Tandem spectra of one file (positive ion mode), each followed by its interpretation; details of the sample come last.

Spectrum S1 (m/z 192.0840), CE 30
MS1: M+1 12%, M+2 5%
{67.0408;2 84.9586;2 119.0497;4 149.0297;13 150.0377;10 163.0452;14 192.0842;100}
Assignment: Ion formula C11H14NS+; adduct and structure open. tR 10.5 min.
Assigned peaks: 149.0297: C8H7NS+•; 150.0377: C8H8NS+; 163.0452: C9H9NS+•; 192.0842: C11H14NS+ (precursor)

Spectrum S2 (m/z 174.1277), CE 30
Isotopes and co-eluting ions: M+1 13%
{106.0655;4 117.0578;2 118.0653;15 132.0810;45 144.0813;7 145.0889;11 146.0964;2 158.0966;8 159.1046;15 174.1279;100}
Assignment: Putatively 2,2,4-Trimethyl-1,2-dihydroquinoline (C12H15N, [M+H]+): CC1=CC(C)(C)Nc2ccccc21. Compound class: Organoheterocyclic compounds / Quinolines and derivatives. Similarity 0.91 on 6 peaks. tR 10.6 min.
Assigned peaks: 118.0653: C8H8N+; 132.0810: C9H10N+; 144.0813: C10H10N+; 145.0889: C10H11N+•; 158.0966: C11H12N+; 159.1046: C11H13N+•; 174.1279: C12H16N+ (precursor)

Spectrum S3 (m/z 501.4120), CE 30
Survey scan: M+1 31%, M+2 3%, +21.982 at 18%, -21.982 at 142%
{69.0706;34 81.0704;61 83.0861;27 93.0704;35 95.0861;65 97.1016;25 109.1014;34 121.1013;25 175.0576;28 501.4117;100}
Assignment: Formula only (level 4): ion C33H57OS+; adduct uncertain. tR 10.6 min.
Assigned peaks: 69.0706: C5H9+; 81.0704: C6H9+; 83.0861: C6H11+; 93.0704: C7H9+; 95.0861: C7H11+; 97.1016: C7H13+; 109.1014: C8H13+; 121.1013: C9H13+; 175.0576: C11H11S+; 501.4117: C33H57OS+ (precursor)

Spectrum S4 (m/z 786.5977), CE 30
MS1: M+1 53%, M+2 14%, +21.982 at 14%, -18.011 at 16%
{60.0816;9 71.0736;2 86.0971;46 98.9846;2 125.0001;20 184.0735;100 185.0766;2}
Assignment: Level 3: PC 36:2 | C44H84NO8P | [M+H]+. tR 10.6 min.
Assigned peaks: 60.0816: C3H10N+; 86.0971: C5H12N+; 125.0001: C2H6O4P+; 184.0735: C5H15NO4P+

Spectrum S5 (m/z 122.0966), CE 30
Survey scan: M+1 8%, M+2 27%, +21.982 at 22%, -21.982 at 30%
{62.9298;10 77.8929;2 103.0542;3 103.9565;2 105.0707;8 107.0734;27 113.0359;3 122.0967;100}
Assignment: C8H12N+; most likely C8H11N as [M+H]+. No structure assigned. tR 10.6 min.
Assigned peaks: 105.0707: C8H9+; 107.0734: C7H9N+•; 122.0967: C8H12N+ (precursor)
Ranked candidates for C8H11N [M+H]+: 3,4-Dimethylaniline, Cc1ccc(N)cc1C: 30%; 2,5-Xylidine, Cc1ccc(C)c(N)c1: 13%; 2,4-Dimethylaniline, Cc1ccc(N)c(C)c1: 7%; other: 50%

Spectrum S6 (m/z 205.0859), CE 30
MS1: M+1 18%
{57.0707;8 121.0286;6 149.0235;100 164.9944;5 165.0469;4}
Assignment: Ion formula C12H13O3+; adduct and structure open. tR 10.6 min.
Assigned peaks: 57.0707: C4H9+; 121.0286: C7H5O2+; 149.0235: C8H5O3+
Ranked candidates for C12H14O4 [M+H-H2O]+: Monobutyl phthalate, CCCCOC(=O)c1ccccc1C(=O)O: 27%; Diethyl phthalate, CCOC(=O)c1ccccc1C(=O)OCC: 8%; other: 65%

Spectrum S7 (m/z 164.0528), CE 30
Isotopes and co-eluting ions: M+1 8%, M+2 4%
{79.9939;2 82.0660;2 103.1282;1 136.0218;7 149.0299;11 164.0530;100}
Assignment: C9H10NS+; most likely C9H9NS as [M+H]+. No structure assigned. tR 10.6 min.
Assigned peaks: 82.0660: C5H8N+; 136.0218: C7H6NS+; 149.0299: C8H7NS+•; 164.0530: C9H10NS+ (precursor)
Ranked candidates for C9H9NS [M+H]+: 2-ethyl-1,3-benzothiazole, CCc1nc2ccccc2s1: 35%; 3-ethylthieno[3,2-c]pyridine, CCc1csc2ccncc12: 5%; 2,5-Dimethylbenzothiazole, Cc1ccc2sc(C)nc2c1: 3%; other: 57%

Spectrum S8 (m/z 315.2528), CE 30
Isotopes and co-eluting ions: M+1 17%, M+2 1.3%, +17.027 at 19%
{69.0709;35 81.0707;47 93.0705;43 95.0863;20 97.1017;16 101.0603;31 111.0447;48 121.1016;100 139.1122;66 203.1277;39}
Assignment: Tentative: Dibutyl sebacate (C18H34O4, [M+H]+), CCCCOC(=O)CCCCCCCCC(=O)OCCCC, or a close isomer. Class: Lipids and lipid-like molecules / Fatty Acyls. tR 10.6 min.
Assigned peaks: 69.0709: C5H9+; 81.0707: C6H9+; 93.0705: C7H9+; 95.0863: C7H11+; 97.1017: C7H13+; 101.0603: C5H9O2+; 121.1016: C9H13+; 139.1122: C9H15O+; 203.1277: C10H19O4+

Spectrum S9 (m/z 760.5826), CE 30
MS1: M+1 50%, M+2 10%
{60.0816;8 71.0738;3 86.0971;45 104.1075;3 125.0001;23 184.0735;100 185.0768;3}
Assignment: phosphatidylcholine; PC 34:1; C42H82NO8P; [M+H]+. tR 10.6 min.
Assigned peaks: 60.0816: C3H10N+; 86.0971: C5H12N+; 125.0001: C2H6O4P+; 184.0735: C5H15NO4P+

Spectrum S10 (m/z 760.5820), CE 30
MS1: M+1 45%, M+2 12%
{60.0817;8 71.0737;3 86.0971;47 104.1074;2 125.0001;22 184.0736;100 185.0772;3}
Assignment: Level 3: PC 34:1 | C42H82NO8P | [M+H]+. tR 10.5 min.
Assigned peaks: 60.0817: C3H10N+; 86.0971: C5H12N+; 125.0001: C2H6O4P+; 184.0736: C5H15NO4P+

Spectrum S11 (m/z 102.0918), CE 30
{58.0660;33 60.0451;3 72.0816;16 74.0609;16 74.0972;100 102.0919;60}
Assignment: Ion formula C5H12NO+; adduct and structure open. tR 10.6 min.
Assigned peaks: 58.0660: C3H8N+; 72.0816: C4H10N+; 74.0609: C3H8NO+; 74.0972: C4H12N+; 102.0919: C5H12NO+ (precursor)

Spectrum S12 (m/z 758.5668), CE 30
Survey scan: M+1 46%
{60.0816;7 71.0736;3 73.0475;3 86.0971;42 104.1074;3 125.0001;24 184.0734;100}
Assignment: Fragments are those of a phosphatidylcholine. Mass fits PC 34:2, C42H80NO8P, as [M+H]+. Sum composition; the individual chains are not resolved. tR 10.6 min.
Assigned peaks: 60.0816: C3H10N+; 86.0971: C5H12N+; 125.0001: C2H6O4P+; 184.0734: C5H15NO4P+

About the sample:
Organism: Homo sapiens
MS platform: Thermo Q Exactive Orbitrap
Material: cultured cells
Method: positive mode, reversed phase
Treatment: normoxia (control)
Time: 24 h
Strain: T24 bladder cancer cell line
Run details: chromatography: Reversed phase; Acquity UPLC HSS T3 (150 x 2.1mm,1.8um)
Data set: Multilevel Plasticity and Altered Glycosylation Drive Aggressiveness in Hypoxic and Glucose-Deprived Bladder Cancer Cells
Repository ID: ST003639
